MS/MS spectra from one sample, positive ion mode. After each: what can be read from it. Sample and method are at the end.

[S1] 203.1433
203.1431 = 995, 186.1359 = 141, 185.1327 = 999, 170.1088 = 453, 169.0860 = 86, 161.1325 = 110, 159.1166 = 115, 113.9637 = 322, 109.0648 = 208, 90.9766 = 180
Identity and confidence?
Composition C14H19O+; not identified further. (p = 0.95). Retention 307 s.
Possible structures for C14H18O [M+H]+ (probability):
  14% 6-methyl-10-methylidenetricyclo[7.2.1.01,6]dodec-2-en-7-one, C=C1CC23C=CCCC2(C)C(=O)CC1C3
  8% C=C1C2C3C4OC3(C)C1C4C21CCCC1
  78% none of these
Annotated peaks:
  m/z 203.1431 C14H19O+ precursor
  m/z 185.1327 C14H17+ (loss of H2O)
  m/z 170.1088 C13H14+•
  m/z 161.1325 C12H17+ (loss of C2H2O)
  m/z 159.1166 C12H15+ (loss of C2H4O)
  m/z 109.0648 C7H9O+ (loss of C7H10)

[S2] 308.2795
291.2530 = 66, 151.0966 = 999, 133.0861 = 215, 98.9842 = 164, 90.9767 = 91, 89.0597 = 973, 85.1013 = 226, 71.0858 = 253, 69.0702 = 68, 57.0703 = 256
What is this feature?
Ion C16H38NO4+, likely [M+NH4]+ of C16H34O4; structure open. Class: Organooxygen compounds. (p = 0.97). Retention 323 s.
Possible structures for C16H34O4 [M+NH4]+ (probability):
  49% 2-[2-(2-decoxyethoxy)ethoxy]ethanol, CCCCCCCCCCOCCOCCOCCO
  14% 2-[2-[2-(8-methylnonoxy)ethoxy]ethoxy]ethanol, CC(C)CCCCCCCOCCOCCOCCO
  6% 2-[2-[2-(3-methylnonoxy)ethoxy]ethoxy]ethanol, CCCCCCC(C)CCOCCOCCOCCO
  4% 2-[2-[2-(7-methylnonoxy)ethoxy]ethoxy]ethanol, CCC(C)CCCCCCOCCOCCOCCO
  27% none of these
Annotated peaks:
  m/z 291.2530 C16H35O4+ (loss of NH3)
  m/z 151.0966 C6H15O4+
  m/z 85.1013 C6H13+
  m/z 71.0858 C5H11+
  m/z 69.0702 C5H9+
  m/z 57.0703 C4H9+

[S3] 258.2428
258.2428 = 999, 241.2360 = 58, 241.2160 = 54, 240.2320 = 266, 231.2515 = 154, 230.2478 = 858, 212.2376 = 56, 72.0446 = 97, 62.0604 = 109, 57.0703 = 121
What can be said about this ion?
Composition C15H32NO2+; not identified further. Class: Carboxylic acids and derivatives. (p = 1.00). Retention 324 s.
Annotated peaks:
  m/z 258.2428 C15H32NO2+ precursor
  m/z 241.2160 C15H29O2+ (loss of NH3)
  m/z 240.2320 C15H30NO+ (loss of H2O)
  m/z 230.2478 C14H32NO+ (loss of CO)
  m/z 212.2376 C14H30N+ (loss of CH2O2)
  m/z 72.0446 C3H6NO+
  m/z 62.0604 C2H8NO+
  m/z 57.0703 C4H9+

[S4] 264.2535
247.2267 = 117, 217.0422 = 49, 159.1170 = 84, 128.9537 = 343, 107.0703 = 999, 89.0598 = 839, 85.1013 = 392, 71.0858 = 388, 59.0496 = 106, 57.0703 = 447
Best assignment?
Ion C14H34NO3+, likely [M+NH4]+ of C14H30O3; structure open. (p = 0.96). Retention 326 s.
Possible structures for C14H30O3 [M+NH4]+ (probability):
  40% 2-(2-decoxyethoxy)ethanol, CCCCCCCCCCOCCOCCO
  9% 2-[2-(8-methylnonoxy)ethoxy]ethanol, CC(C)CCCCCCCOCCOCCO
  4% 2-[2-(7-methylnonoxy)ethoxy]ethanol, CCC(C)CCCCCCOCCOCCO
  3% 2-[2-(3-methylnonoxy)ethoxy]ethanol, CCCCCCC(C)CCOCCOCCO
  44% none of these
Annotated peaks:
  m/z 247.2267 C14H31O3+ (loss of NH3)
  m/z 107.0703 C4H11O3+
  m/z 85.1013 C6H13+
  m/z 71.0858 C5H11+
  m/z 59.0496 C3H7O+
  m/z 57.0703 C4H9+

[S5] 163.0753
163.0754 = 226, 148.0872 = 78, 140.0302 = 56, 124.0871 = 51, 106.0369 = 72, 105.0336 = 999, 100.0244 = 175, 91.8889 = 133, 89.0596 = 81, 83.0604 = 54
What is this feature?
Composition C10H11O2+; not identified further. Possibly formed in the source. (p = 0.99). Retention 334 s.
Annotated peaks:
  m/z 163.0754 C10H11O2+ precursor
  m/z 105.0336 C7H5O+ (loss of C3H6O)

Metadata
Sample: blank injection
